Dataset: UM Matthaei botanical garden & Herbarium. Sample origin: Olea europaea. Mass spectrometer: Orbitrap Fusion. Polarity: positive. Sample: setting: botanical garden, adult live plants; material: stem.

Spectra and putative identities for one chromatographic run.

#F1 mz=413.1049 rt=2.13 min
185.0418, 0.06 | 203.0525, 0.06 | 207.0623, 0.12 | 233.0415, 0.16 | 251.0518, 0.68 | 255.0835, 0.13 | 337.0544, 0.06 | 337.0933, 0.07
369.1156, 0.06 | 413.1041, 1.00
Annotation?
Putatively Secologanoside 7-methyl ester (C16H22O11, [M+Na]+): C=CC1C(OC2OC(CO)C(O)C(O)C2O)OC=C(C(=O)O)C1CC(=O)O Stereochemistry is not determined. Class: Lipids and lipid-like molecules / Prenol lipids.
Peak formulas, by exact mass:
  185.0418 C6H10NaO5+
  203.0525 C6H12NaO6+
  207.0623 C9H12NaO4+
  233.0415 C10H10NaO5+
  251.0518 C10H12NaO6+
  255.0835 C10H16NaO6+
  369.1156 C15H22NaO9+ (loss of CO2)
  413.1041 precursor

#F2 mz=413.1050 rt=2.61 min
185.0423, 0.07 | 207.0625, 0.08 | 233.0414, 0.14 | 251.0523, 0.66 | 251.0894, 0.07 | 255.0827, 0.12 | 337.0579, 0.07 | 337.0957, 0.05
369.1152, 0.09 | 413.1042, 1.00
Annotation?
Neutral formula C16H22O11 ([M+Na]+); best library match Secologanoside 7-methyl ester, SMILES C=CC1C(OC2OC(CO)C(O)C(O)C2O)OC=C(C(=O)O)C1CC(=O)O. Stereochemistry is not determined.
Peak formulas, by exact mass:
  185.0423 C6H10NaO5+
  207.0625 C9H12NaO4+
  233.0414 C10H10NaO5+
  251.0523 C10H12NaO6+
  255.0827 C10H16NaO6+
  369.1152 C15H22NaO9+ (loss of CO2)
  413.1042 precursor

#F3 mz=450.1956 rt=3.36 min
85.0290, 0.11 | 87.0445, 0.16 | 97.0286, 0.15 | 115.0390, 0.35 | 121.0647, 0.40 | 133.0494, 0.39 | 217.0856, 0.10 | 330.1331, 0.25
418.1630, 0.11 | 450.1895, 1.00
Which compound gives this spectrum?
Formula only (level 4): ion C19H32NO11+; adduct uncertain.
Peak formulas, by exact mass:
  85.0290 C4H5O2+
  87.0445 C4H7O2+
  97.0286 C5H5O2+
  115.0390 C5H7O3+
  121.0647 C8H9O+
  133.0494 C5H9O4+
  217.0856 C13H13O3+
  330.1331 C18H20NO5+

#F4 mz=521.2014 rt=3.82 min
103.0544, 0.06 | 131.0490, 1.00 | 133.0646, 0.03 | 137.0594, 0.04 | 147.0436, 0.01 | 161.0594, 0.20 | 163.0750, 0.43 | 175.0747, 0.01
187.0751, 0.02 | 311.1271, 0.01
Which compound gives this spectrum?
Ion formula C26H33O11+; adduct and structure open. Estimated probability 1.00.
Peak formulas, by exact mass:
  103.0544 C8H7+
  131.0490 C9H7O+
  161.0594 C10H9O2+
  163.0750 C10H11O2+

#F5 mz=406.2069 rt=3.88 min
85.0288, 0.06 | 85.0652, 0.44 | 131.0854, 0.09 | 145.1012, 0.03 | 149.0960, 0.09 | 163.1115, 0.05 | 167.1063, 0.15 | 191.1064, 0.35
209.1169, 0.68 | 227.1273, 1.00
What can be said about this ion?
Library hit: 12:4+3O fatty acyl hexoside; C18H28O9; [M+NH4]+; O=C(O)CC1CCC(=O)C1CC=CCCOC1OC(CO)C(O)C(O)C1O. A positional isomer or stereoisomer could give the same spectrum. Belongs to Lipids and lipid-like molecules / Fatty Acyls.
Peak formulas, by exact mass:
  85.0288 C4H5O2+
  85.0652 C5H9O+
  131.0854 C10H11+
  145.1012 C11H13+
  149.0960 C10H13O+
  163.1115 C11H15O+
  167.1063 C10H15O2+
  191.1064 C12H15O2+
  209.1169 C12H17O3+
  227.1273 C12H19O4+

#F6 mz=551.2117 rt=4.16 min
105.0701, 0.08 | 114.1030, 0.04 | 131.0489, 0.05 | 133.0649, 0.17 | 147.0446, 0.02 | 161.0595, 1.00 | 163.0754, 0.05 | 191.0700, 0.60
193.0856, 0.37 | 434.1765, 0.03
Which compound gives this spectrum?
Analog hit: a known compound | COc1ccc(C(OC2OC(CO)C(O)C(O)C2O)C(CO)Oc2ccc(C=CCO)cc2OC)cc1O | [M+H-H2O]+ | delta +30.0106 | +CH2O. Ion formula C27H35O12+. The link is tentative.
Peak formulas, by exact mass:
  105.0701 C8H9+
  131.0489 C9H7O+
  133.0649 C9H9O+
  147.0446 C9H7O2+
  161.0595 C10H9O2+
  163.0754 C10H11O2+
  191.0700 C11H11O3+
  193.0856 C11H13O3+

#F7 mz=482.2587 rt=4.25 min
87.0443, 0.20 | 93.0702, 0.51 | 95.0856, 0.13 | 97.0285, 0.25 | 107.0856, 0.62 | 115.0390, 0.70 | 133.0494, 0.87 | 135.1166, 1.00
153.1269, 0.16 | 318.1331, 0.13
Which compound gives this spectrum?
C21H40NO11+; most likely C21H36O11 as [M+NH4]+. No structure assigned. Likely class: Prenol lipids. Estimated probability 0.96.
Peak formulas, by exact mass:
  87.0443 C4H7O2+
  93.0702 C7H9+
  95.0856 C7H11+
  97.0285 C5H5O2+
  107.0856 C8H11+
  115.0390 C5H7O3+
  133.0494 C5H9O4+
  135.1166 C10H15+
  153.1269 C10H17O+

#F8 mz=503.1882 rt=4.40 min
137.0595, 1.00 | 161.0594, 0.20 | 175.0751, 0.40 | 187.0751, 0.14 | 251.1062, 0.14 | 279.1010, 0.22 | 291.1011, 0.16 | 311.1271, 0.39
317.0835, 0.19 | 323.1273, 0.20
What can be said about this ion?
Ion formula C26H31O10+; adduct and structure open. Estimated probability 1.00.
Peak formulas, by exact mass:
  137.0595 C8H9O2+
  161.0594 C10H9O2+
  175.0751 C11H11O2+
  187.0751 C12H11O2+
  251.1062 C17H15O2+
  279.1010 C18H15O3+
  291.1011 C19H15O3+
  311.1271 C19H19O4+
  323.1273 C20H19O4+

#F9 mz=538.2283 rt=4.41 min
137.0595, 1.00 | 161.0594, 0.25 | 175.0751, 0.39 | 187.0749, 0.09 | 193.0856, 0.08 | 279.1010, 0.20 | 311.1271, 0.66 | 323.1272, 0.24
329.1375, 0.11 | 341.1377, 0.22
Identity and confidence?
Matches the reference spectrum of Dehydrodiconiferyl alcohol 4-O-beta-D-glucopyranoside. Formula C26H32O11, ion [M+NH4]+, structure COc1cc(C2Oc3c(OC)cc(C=CCO)cc3C2CO)ccc1OC1OC(CO)C(O)C(O)C1O. Isomers are not excluded. Belongs to Phenylpropanoids and polyketides / 2-arylbenzofuran flavonoids.
Peak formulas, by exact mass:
  137.0595 C8H9O2+
  161.0594 C10H9O2+
  175.0751 C11H11O2+
  187.0749 C12H11O2+
  193.0856 C11H13O3+
  279.1010 C18H15O3+
  311.1271 C19H19O4+
  329.1375 C19H21O5+
  341.1377 C20H21O5+

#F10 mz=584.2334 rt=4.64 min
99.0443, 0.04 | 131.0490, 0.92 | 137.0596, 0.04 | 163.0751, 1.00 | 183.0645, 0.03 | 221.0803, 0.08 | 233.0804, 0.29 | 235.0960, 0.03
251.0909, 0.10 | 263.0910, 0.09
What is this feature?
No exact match. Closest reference: 8-Hydroxypinoresinol 4'-glucoside, COc1cc(C2OCC3C(c4ccc(OC5OC(CO)C(O)C(O)C5O)c(OC)c4)OCC23O)ccc1O ([M+NH4]+ 554.2232), shifted by +30.0106 (+CH2O). Formula C27H34O13, [M+NH4]+. The link is tentative.
Peak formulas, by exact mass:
  131.0490 C9H7O+
  137.0596 C8H9O2+
  163.0751 C10H11O2+
  183.0645 C9H11O4+
  221.0803 C12H13O4+
  233.0804 C13H13O4+
  235.0960 C13H15O4+
  251.0909 C13H15O5+
  263.0910 C14H15O5+

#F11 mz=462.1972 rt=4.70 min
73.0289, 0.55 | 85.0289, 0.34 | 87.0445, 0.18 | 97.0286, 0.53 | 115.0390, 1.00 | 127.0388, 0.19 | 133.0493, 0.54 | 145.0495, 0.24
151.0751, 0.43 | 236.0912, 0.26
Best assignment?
Ion formula C20H32NO11+; adduct and structure open. Likely class: Organooxygen compounds. Estimated probability 1.00.
Peak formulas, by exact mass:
  73.0289 C3H5O2+
  85.0289 C4H5O2+
  87.0445 C4H7O2+
  97.0286 C5H5O2+
  115.0390 C5H7O3+
  127.0388 C6H7O3+
  133.0493 C5H9O4+
  145.0495 C6H9O4+
  151.0751 C9H11O2+
  236.0912 C12H14NO4+

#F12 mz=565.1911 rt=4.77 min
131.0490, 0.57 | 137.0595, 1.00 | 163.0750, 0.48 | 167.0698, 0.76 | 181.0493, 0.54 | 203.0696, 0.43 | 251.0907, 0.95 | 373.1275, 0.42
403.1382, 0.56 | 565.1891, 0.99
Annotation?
Ion formula C27H33O13+; adduct and structure open. Likely class: Lignan glycosides. Estimated probability 1.00.
Peak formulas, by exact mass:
  131.0490 C9H7O+
  137.0595 C8H9O2+
  163.0750 C10H11O2+
  167.0698 C9H11O3+
  181.0493 C9H9O4+
  203.0696 C12H11O3+
  251.0907 C13H15O5+
  373.1275 C20H21O7+
  403.1382 C21H23O8+
  565.1891 precursor

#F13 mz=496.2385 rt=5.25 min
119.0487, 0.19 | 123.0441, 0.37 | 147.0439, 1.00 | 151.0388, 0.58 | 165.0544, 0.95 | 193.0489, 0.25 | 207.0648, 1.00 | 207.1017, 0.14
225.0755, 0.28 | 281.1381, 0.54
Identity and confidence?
C21H38NO12+; most likely C21H34O12 as [M+NH4]+. No structure assigned. Likely class: Prenol lipids. Estimated probability 0.94.
Peak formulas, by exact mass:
  119.0487 C8H7O+
  123.0441 C7H7O2+
  147.0439 C9H7O2+
  151.0388 C8H7O3+
  165.0544 C9H9O3+
  193.0489 C10H9O4+
  207.0648 C11H11O4+
  207.1017 C12H15O3+
  225.0755 C11H13O5+
Chance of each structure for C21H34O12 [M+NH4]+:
  CCCCOC(=O)CC1C(C(=O)OC)=COC(OC2OC(CO)C(O)C(O)C2O)C1C(C)O (in silico) (14%)
  CCCCOC(C)C1C(OC2OC(CO)C(O)C(O)C2O)OC=C(C(=O)OC)C1CC(=O)O (in silico) (3%)
  none of these (83%)

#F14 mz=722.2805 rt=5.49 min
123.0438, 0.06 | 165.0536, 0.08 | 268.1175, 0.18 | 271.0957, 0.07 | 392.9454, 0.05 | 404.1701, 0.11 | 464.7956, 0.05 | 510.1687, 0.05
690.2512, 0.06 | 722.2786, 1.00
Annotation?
No annotation.

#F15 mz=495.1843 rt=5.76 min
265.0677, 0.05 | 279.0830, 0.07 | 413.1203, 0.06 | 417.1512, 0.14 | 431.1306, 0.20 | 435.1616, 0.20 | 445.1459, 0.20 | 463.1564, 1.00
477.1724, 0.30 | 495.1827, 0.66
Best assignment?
C22H32NaO11+; most likely C22H32O11 as [M+Na]+. No structure assigned. Estimated probability 0.98.
Peak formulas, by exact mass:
  265.0677 C11H14NaO6+
  279.0830 C12H16NaO6+
  417.1512 C20H26NaO8+ (loss of C2H6O3)
  435.1616 C20H28NaO9+ (loss of C2H4O2)
  463.1564 C21H28NaO10+ (loss of CH4O)
  477.1724 C22H30NaO10+ (loss of H2O)
  495.1827 precursor

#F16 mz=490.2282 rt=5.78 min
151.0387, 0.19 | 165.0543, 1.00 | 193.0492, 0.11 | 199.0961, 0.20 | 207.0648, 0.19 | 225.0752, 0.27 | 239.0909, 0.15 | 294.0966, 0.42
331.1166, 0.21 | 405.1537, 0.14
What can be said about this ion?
C22H36NO11+; most likely C22H32O11 as [M+NH4]+. No structure assigned. Likely class: Prenol lipids. Estimated probability 0.98.
Peak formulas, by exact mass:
  151.0387 C8H7O3+
  165.0543 C9H9O3+
  193.0492 C10H9O4+
  199.0961 C10H15O4+
  207.0648 C11H11O4+
  225.0752 C11H13O5+
  239.0909 C12H15O5+
  405.1537 C21H25O8+ (loss of CH11NO3)
Chance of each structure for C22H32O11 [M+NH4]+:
  C=C(C)CCOC(=O)CC1C(C(=O)OC)=COC(OC2OC(CO)C(O)C(O)C2O)C1=CC (49%)
  none of these (51%)

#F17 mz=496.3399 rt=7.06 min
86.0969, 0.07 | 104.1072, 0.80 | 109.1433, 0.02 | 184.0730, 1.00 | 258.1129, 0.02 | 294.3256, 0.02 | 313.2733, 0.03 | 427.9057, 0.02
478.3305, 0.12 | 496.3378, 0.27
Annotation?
[M+H]+ of LPC 16:0, C24H50NO7P (rule-based lipid annotation).
Peak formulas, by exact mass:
  86.0969 C5H12N+
  104.1072 C5H14NO+
  184.0730 C5H15NO4P+
  496.3378 precursor

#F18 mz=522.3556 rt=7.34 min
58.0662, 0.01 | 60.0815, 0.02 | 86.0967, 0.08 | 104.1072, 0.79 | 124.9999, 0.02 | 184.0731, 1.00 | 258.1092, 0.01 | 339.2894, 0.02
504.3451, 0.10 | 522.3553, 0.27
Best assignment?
LPC 18:1, C26H52NO7P, [M+H]+; lysophosphatidylcholine by its class-specific fragments.
Peak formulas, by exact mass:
  86.0967 C5H12N+
  104.1072 C5H14NO+
  184.0731 C5H15NO4P+
  504.3451 C26H51NO6P+ (loss of H2O)
  522.3553 precursor

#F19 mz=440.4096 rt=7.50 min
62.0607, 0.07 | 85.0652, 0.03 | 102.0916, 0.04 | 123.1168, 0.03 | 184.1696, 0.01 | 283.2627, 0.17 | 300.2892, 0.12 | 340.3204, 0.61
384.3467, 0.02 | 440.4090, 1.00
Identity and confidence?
C27H54NO3+; most likely C27H53NO3 as [M+H]+. No structure assigned. Likely class: Fatty Acyls. Estimated probability 0.98.
Peak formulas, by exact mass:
  62.0607 C2H8NO+
  85.0652 C5H9O+
  102.0916 C5H12NO+
  123.1168 C9H15+
  283.2627 C18H35O2+
  300.2892 C18H38NO2+
  340.3204 C21H42NO2+
  440.4090 precursor
Chance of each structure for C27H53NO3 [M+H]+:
  CCCCCCCCCCCCCCCC(=O)OCCN1C(C)(C)CC(O)CC1(C)C (in silico) (20%)
  none of these (80%)

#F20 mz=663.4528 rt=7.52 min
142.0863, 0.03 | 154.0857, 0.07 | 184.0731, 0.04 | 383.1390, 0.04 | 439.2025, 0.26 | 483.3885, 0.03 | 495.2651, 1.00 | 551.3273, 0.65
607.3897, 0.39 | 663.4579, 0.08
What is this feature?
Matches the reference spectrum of Tris(2,4-di-tert-butylphenyl)phosphate. Formula C42H63O4P, ion [M+H]+, structure CC(C)(C)c1ccc(OP(=O)(Oc2ccc(C(C)(C)C)cc2C(C)(C)C)Oc2ccc(C(C)(C)C)cc2C(C)(C)C)c(C(C)(C)C)c1. Belongs to Organic acids and derivatives / Organic phosphoric acids and derivatives.
Peak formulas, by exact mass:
  383.1390 C22H24O4P+
  439.2025 C26H32O4P+
  495.2651 C30H40O4P+
  551.3273 C34H48O4P+
  607.3897 C38H56O4P+ (loss of C4H8)
  663.4579 precursor

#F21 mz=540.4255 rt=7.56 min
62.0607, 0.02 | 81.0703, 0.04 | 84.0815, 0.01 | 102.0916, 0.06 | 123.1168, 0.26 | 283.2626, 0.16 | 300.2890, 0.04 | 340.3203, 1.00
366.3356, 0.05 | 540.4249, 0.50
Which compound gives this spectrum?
Ion formula C31H58NO6+; adduct and structure open. Likely class: Fatty Acyls. Estimated probability 0.99.
Peak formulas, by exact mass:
  81.0703 C6H9+
  102.0916 C5H12NO+
  123.1168 C9H15+
  283.2626 C18H35O2+
  340.3203 C21H42NO2+
  366.3356 C23H44NO2+
  540.4249 precursor

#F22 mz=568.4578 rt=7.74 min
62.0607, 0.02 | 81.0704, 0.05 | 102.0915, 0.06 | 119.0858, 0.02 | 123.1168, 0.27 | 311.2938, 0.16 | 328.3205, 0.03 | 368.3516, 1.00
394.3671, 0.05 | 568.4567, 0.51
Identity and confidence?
C33H62NO6+; most likely C33H61NO6 as [M+H]+. No structure assigned. Likely class: Fatty Acyls. Estimated probability 0.97.
Peak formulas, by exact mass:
  81.0704 C6H9+
  102.0915 C5H12NO+
  123.1168 C9H15+
  311.2938 C20H39O2+
  368.3516 C23H46NO2+
  394.3671 C25H48NO2+
  568.4567 precursor
Chance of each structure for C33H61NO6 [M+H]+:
  CCCCCCCCCCCCCCCCCC(=O)OCCN1C(C)(C)CC(OC(=O)CCC(=O)O)CC1(C)C (in silico) (22%)
  none of these (78%)

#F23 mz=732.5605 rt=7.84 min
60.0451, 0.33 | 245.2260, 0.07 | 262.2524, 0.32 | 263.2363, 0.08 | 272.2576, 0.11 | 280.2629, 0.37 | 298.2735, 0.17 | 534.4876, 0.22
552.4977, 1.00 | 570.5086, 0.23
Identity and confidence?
C40H78NO10+; most likely C40H77NO10 as [M+H]+. No structure assigned. Likely class: Sphingolipids. Estimated probability 0.99.
Peak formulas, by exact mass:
  60.0451 C2H6NO+
  245.2260 C18H29+
  262.2524 C18H32N+
  263.2363 C18H31O+
  272.2576 C16H34NO2+
  280.2629 C18H34NO+
  298.2735 C18H36NO2+
  534.4876 C34H64NO3+
  552.4977 C34H66NO4+
  570.5086 C34H68NO5+

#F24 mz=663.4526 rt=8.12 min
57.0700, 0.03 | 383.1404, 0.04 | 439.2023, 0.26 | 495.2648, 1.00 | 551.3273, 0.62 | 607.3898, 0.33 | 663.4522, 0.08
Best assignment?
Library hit: Tris(2,4-di-tert-butylphenyl)phosphate; C42H63O4P; [M+H]+; CC(C)(C)c1ccc(OP(=O)(Oc2ccc(C(C)(C)C)cc2C(C)(C)C)Oc2ccc(C(C)(C)C)cc2C(C)(C)C)c(C(C)(C)C)c1. Compound class: Organic phosphoric acids and derivatives.
Peak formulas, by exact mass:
  383.1404 C22H24O4P+
  439.2023 C26H32O4P+
  495.2648 C30H40O4P+
  551.3273 C34H48O4P+
  607.3898 C38H56O4P+ (loss of C4H8)
  663.4522 precursor

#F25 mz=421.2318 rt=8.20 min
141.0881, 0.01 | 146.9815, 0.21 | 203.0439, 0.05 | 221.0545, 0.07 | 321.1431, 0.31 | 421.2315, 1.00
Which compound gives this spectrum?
C18H39NaO7P+; most likely C18H39O7P as [M+Na]+. No structure assigned. Likely class: Organic phosphoric acids and derivatives. Estimated probability 1.00.
Peak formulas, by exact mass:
  146.9815 C2H5NaO4P+
  203.0439 C6H13NaO4P+
  221.0545 C6H15NaO5P+
  321.1431 C12H27NaO6P+
  421.2315 precursor
Chance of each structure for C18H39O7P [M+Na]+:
  Tri(butoxyethyl)phosphate, CCCCOCCOP(=O)(OCCOCCCC)OCCOCCCC (17%)
  none of these (83%)

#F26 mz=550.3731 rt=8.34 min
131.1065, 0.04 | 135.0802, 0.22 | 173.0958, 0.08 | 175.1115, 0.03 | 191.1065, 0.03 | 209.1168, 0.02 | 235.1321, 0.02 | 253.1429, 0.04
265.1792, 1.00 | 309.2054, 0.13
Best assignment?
Ion formula C31H52NO7+; adduct and structure open. Likely class: Benzene and substituted derivatives. Estimated probability 1.00.
Peak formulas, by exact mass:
  131.1065 C7H15O2+
  135.0802 C9H11O+
  173.0958 C12H13O+
  265.1792 C16H25O3+
  309.2054 C18H29O4+
